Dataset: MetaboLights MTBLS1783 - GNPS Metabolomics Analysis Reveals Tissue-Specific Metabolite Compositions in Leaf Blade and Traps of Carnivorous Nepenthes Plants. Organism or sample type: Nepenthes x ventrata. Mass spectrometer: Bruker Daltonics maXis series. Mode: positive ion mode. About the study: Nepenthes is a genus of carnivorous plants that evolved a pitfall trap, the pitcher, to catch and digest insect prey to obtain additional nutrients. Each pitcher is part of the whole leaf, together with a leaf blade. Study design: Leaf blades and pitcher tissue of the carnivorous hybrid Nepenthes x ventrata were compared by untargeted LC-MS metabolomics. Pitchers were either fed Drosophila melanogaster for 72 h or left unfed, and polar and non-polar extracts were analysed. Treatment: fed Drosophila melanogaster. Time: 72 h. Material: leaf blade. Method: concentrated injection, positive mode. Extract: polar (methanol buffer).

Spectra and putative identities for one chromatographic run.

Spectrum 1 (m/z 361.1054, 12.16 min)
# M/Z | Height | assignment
185.0585 | 46 | C12H9O2+
248.0818 | 17 | C17H12O2+•
272.0849 | 44 | 
291.1009 | 20 | C19H15O3+
297.0915 | 13 | C21H13O2+
299.1028 | 16 | 
300.0760 | 28 | C20H12O3+•
301.0884 | 14 | 
315.1000 | 34 | C21H15O3+
319.0957 | 18 | C20H15O4+
343.0966 | 50 | C22H15O4+
344.0995 | 27 | 
346.0834 | 18 | C21H14O5+•
361.1053 | 100 | precursor
Which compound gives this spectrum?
C22H17O5+; most likely C22H16O5 as [M+H]+. No structure assigned. Confidence 0.95.
Ranked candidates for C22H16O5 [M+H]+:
- 13% Cc1cc(O)c2c(c1)C(=O)C(c1c(C)cc3cccc(O)c3c1O)=CC2=O (in silico)
- 6% Cc1cc(O)c2c(c1)CC=C(C1=CC(=O)c3cc(C)cc(O)c3C1=O)C2=O
- 4% CC1=CC(=O)c2c(ccc(-c3ccc4cc(C)cc(O)c4c3O)c2O)C1=O
- 3% Daldiquinone, COc1cccc2c1C(=O)C(=O)C=C2c1ccc(O)c2c(OC)cccc12
- 74% not listed

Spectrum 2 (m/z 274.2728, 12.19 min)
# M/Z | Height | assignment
45.0332 | 3 | C2H5O+
57.0691 | 5 | C4H9+
57.0813 | 2 | 
59.0614 | 2 | 
70.0645 | 3 | C4H8N+
88.0747 | 10 | C4H10NO+
97.0283 | 2 | 
97.1004 | 2 | C7H13+
100.1171 | 2 | 
106.0862 | 6 | C4H12NO2+
215.0347 | 2 | 
224.1174 | 2 | 
256.2607 | 4 | 
274.2729 | 100 | precursor
What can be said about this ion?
C16H36NO2+; most likely C16H35NO2 as [M+H]+. No structure assigned. Confidence 0.90.
Ranked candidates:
- 43% Lauryldiethanolamine, CCCCCCCCCCCCN(CCO)CCO as [M+H]+
- 29% Palmitic acid, CCCCCCCCCCCCCCCC(=O)O as [M+NH4]+
- 28% not listed

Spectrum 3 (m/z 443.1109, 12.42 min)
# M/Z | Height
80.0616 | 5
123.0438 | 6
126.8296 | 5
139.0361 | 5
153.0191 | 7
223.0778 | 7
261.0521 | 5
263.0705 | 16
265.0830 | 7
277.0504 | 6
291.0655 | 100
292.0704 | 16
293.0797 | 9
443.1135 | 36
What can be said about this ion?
No annotation.

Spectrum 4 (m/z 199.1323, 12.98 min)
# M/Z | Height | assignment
44.9395 | 13 | 
55.0541 | 28 | C4H7+
57.0698 | 19 | C4H9+
69.0326 | 17 | C4H5O+
89.9382 | 12 | 
105.0685 | 15 | 
111.0433 | 100 | C6H7O2+
111.0806 | 22 | C7H11O+
125.0586 | 69 | C7H9O2+
127.0745 | 18 | C7H11O2+
135.1175 | 20 | C10H15+
135.1436 | 18 | 
155.9740 | 13 | 
158.0327 | 12 | 
What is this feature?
Ion formula C11H19O3+; adduct and structure open. Confidence 0.98.

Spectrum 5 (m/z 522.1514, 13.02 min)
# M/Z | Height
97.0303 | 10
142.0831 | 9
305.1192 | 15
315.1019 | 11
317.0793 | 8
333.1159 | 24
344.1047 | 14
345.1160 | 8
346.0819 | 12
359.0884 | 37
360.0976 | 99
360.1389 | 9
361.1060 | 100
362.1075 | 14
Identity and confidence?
No confident match or formula.

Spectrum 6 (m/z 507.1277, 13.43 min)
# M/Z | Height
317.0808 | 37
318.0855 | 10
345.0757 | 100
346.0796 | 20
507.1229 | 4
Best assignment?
No confident match or formula.

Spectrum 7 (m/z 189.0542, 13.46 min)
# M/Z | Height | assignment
65.0383 | 14 | 
89.0384 | 16 | 
105.0708 | 22 | 
115.0539 | 49 | C9H7+
116.0557 | 9 | 
121.0281 | 90 | C7H5O2+
122.0307 | 14 | 
131.9618 | 7 | 
133.0644 | 23 | C9H9O+
147.0424 | 11 | 
160.9138 | 9 | 
161.0596 | 100 | C10H9O2+
163.0635 | 7 | 
189.0547 | 98 | precursor
Best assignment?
[M+H]+ of C11H8O3. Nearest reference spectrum Plumbagin, CC1=CC(=O)c2c(O)cccc2C1=O; the fit is partial, so an isomer is as likely. Class: Benzenoids / Naphthalenes.

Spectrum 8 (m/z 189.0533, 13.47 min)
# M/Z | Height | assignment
65.0389 | 19 | 
75.0222 | 14 | 
89.0387 | 16 | 
93.0350 | 9 | 
106.0738 | 10 | 
114.0473 | 10 | 
115.0532 | 63 | C9H7+
121.0285 | 100 | C7H5O2+
133.0639 | 26 | C9H9O+
143.0504 | 10 | 
160.8735 | 9 | 
161.0592 | 93 | C10H9O2+
162.0668 | 8 | 
189.0541 | 49 | precursor
Annotation?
Level 3: C11H8O3 | [M+H]+ | Plumbagin or isomer | CC1=CC(=O)c2c(O)cccc2C1=O

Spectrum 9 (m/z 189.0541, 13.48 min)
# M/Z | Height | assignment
65.0400 | 14 | 
75.0235 | 7 | 
89.0390 | 27 | 
105.0687 | 16 | 
114.0453 | 7 | 
115.0541 | 37 | C9H7+
121.0283 | 79 | C7H5O2+
122.0308 | 12 | 
131.1488 | 7 | 
133.0642 | 44 | C9H9O+
161.0584 | 76 | C10H9O2+
162.0588 | 7 | 
171.0563 | 8 | 
189.0548 | 100 | precursor
Which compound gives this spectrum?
C11H8O3, [M+H]+: Plumbagin or an isomer (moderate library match). CC1=CC(=O)c2c(O)cccc2C1=O. Class: Benzenoids > Naphthalenes.

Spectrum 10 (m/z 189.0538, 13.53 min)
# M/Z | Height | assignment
65.0386 | 10 | 
89.0386 | 22 | 
105.0432 | 6 | 
105.0697 | 21 | 
114.0424 | 7 | 
115.0540 | 34 | C9H7+
121.0280 | 77 | C7H5O2+
122.0326 | 7 | 
133.0648 | 19 | C9H9O+
143.0487 | 10 | C10H7O+
148.0467 | 6 | 
161.0598 | 100 | C10H9O2+
162.0641 | 8 | 
189.0547 | 83 | precursor
What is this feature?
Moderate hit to Plumbagin, CC1=CC(=O)c2c(O)cccc2C1=O; C11H8O3 as [M+H]+. The formula is firmer than the structure. (Benzenoids / Naphthalenes)

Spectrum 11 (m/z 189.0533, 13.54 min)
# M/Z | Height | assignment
65.0387 | 21 | 
77.0383 | 8 | 
89.0375 | 32 | 
93.0357 | 7 | 
105.0691 | 25 | 
115.0538 | 43 | C9H7+
116.0570 | 13 | 
121.0276 | 82 | C7H5O2+
133.0643 | 20 | C9H9O+
134.0694 | 11 | 
161.0600 | 100 | C10H9O2+
162.0630 | 14 | 
171.0532 | 7 | 
189.0547 | 76 | precursor
Best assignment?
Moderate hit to Plumbagin, CC1=CC(=O)c2c(O)cccc2C1=O; C11H8O3 as [M+H]+. The formula is firmer than the structure. Compound class: Naphthalenes.

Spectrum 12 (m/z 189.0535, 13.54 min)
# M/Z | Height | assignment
65.0402 | 9 | 
77.0389 | 9 | 
89.0382 | 35 | 
103.0533 | 5 | 
105.0690 | 9 | 
115.0532 | 55 | C9H7+
116.0588 | 9 | 
121.0284 | 96 | C7H5O2+
122.0306 | 7 | 
133.0643 | 39 | C9H9O+
161.0591 | 91 | C10H9O2+
162.0626 | 30 | 
171.0461 | 10 | 
189.0545 | 100 | precursor
Identity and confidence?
Formula C11H8O3, ion [M+H]+. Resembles Plumbagin (CC1=CC(=O)c2c(O)cccc2C1=O) but not peak for peak; possibly an isomer.

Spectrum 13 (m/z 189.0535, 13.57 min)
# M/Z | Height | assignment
65.0385 | 20 | 
75.0222 | 4 | 
89.0381 | 29 | 
103.0552 | 4 | 
105.0450 | 5 | 
105.0692 | 9 | 
115.0540 | 56 | C9H7+
121.0281 | 87 | C7H5O2+
122.0320 | 6 | 
133.0648 | 24 | C9H9O+
161.0595 | 97 | C10H9O2+
162.0626 | 9 | 
171.0540 | 9 | 
189.0541 | 100 | precursor
Annotation?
Level 3: C11H8O3 | [M+H]+ | Plumbagin or isomer | CC1=CC(=O)c2c(O)cccc2C1=O. (Naphthalenes)

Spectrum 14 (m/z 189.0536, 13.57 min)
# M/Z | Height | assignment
65.0380 | 8 | 
77.0380 | 6 | 
89.0383 | 22 | 
105.0701 | 5 | 
115.0539 | 47 | C9H7+
116.0579 | 4 | 
121.0285 | 100 | C7H5O2+
122.0314 | 7 | 
133.0649 | 19 | C9H9O+
143.0500 | 4 | 
161.0594 | 69 | C10H9O2+
162.0631 | 16 | 
171.0553 | 10 | 
189.0544 | 84 | precursor
Which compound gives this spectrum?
Formula C11H8O3, ion [M+H]+. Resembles Plumbagin (CC1=CC(=O)c2c(O)cccc2C1=O) but not peak for peak; possibly an isomer.

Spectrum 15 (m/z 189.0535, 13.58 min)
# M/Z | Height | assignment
65.0389 | 18 | 
77.0384 | 7 | 
89.0384 | 26 | 
91.0528 | 5 | 
105.0703 | 13 | 
115.0537 | 55 | C9H7+
116.0575 | 12 | 
121.0283 | 88 | C7H5O2+
122.0315 | 11 | 
133.0652 | 23 | C9H9O+
161.0596 | 94 | C10H9O2+
162.0634 | 11 | 
171.0475 | 5 | 
189.0544 | 100 | precursor
Which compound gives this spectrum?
C11H8O3, [M+H]+: Plumbagin or an isomer (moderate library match). CC1=CC(=O)c2c(O)cccc2C1=O

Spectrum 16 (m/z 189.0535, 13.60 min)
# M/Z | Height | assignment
65.0389 | 12 | 
77.0376 | 7 | 
79.0538 | 6 | 
89.0385 | 35 | 
105.0691 | 10 | 
115.0539 | 58 | C9H7+
116.0575 | 5 | 
121.0284 | 100 | C7H5O2+
122.0302 | 8 | 
133.0646 | 24 | C9H9O+
161.0591 | 79 | C10H9O2+
162.0626 | 15 | 
171.0503 | 6 | 
189.0543 | 83 | precursor
Best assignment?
Formula C11H8O3, ion [M+H]+. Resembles Plumbagin (CC1=CC(=O)c2c(O)cccc2C1=O) but not peak for peak; possibly an isomer.

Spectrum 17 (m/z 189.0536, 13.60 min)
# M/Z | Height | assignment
65.0387 | 9 | 
77.0380 | 6 | 
89.0383 | 32 | 
105.0695 | 10 | 
115.0538 | 46 | C9H7+
116.0572 | 12 | 
121.0281 | 98 | C7H5O2+
122.0318 | 11 | 
133.0646 | 24 | C9H9O+
143.0491 | 8 | C10H7O+
161.0597 | 100 | C10H9O2+
162.0629 | 8 | 
171.0538 | 4 | 
189.0544 | 96 | precursor
Annotation?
Tentative: Plumbagin (C11H8O3, [M+H]+), CC1=CC(=O)c2c(O)cccc2C1=O, or a close isomer. (Benzenoids > Naphthalenes)

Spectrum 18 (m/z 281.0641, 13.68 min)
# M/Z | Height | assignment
108.0587 | 8 | 
121.0275 | 9 | C7H5O2+
135.0429 | 6 | C8H7O2+
136.0149 | 6 | C7H4O3+•
136.0507 | 9 | C8H8O2+•
146.0343 | 6 | 
149.0218 | 9 | 
191.0291 | 6 | 
195.0291 | 9 | C9H7O5+
220.0371 | 15 | C11H8O5+•
248.0318 | 16 | C12H8O6+•
253.0675 | 12 | 
266.0414 | 10 | C12H10O7+•
281.0652 | 100 | precursor
What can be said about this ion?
C13H13O7+; most likely C13H12O7 as [M+H]+. No structure assigned. Confidence 0.96.
Ranked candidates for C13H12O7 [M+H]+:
- 19% 7-ethyl-4,5,6,8-tetrahydroxy-3-methoxynaphthalene-1,2-dione, CCc1c(O)c(O)c2c(c1O)C(=O)C(=O)C(OC)=C2O
- 10% 6-ethyl-4,5,7,8-tetrahydroxy-3-methoxynaphthalene-1,2-dione, CCc1c(O)c(O)c2c(c1O)C(O)=C(OC)C(=O)C2=O
- 10% Tricrozarin b, COC1=CC(=O)c2c(O)c(OC)c(OC)c(O)c2C1=O
- 8% 2-ethyl-5,6,7,8-tetrahydroxy-3-methoxynaphthalene-1,4-dione, CCC1=C(OC)C(=O)c2c(O)c(O)c(O)c(O)c2C1=O
- 5% COC1=C(O)C(=O)c2c(O)c(C)c(OC)c(O)c2C1=O
- 48% not listed

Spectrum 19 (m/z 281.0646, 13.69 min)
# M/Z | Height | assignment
135.0429 | 9 | C8H7O2+
136.0152 | 8 | C7H4O3+•
149.0220 | 11 | C8H5O3+
192.0420 | 9 | C10H8O4+•
195.0305 | 14 | 
220.0364 | 16 | C11H8O5+•
223.0269 | 14 | 
235.0613 | 9 | 
238.0465 | 18 | C11H10O6+•
248.0312 | 20 | C12H8O6+•
249.0398 | 14 | C12H9O6+
253.0701 | 17 | C12H13O6+
266.0406 | 16 | C12H10O7+•
281.0658 | 100 | precursor
Identity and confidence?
C13H13O7+; most likely C13H12O7 as [M+H]+. No structure assigned. Confidence 0.93.

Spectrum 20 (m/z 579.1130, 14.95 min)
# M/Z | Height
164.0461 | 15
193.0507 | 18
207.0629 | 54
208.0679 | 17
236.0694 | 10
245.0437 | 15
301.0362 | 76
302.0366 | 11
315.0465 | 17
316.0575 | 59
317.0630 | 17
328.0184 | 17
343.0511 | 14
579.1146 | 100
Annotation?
No annotation.
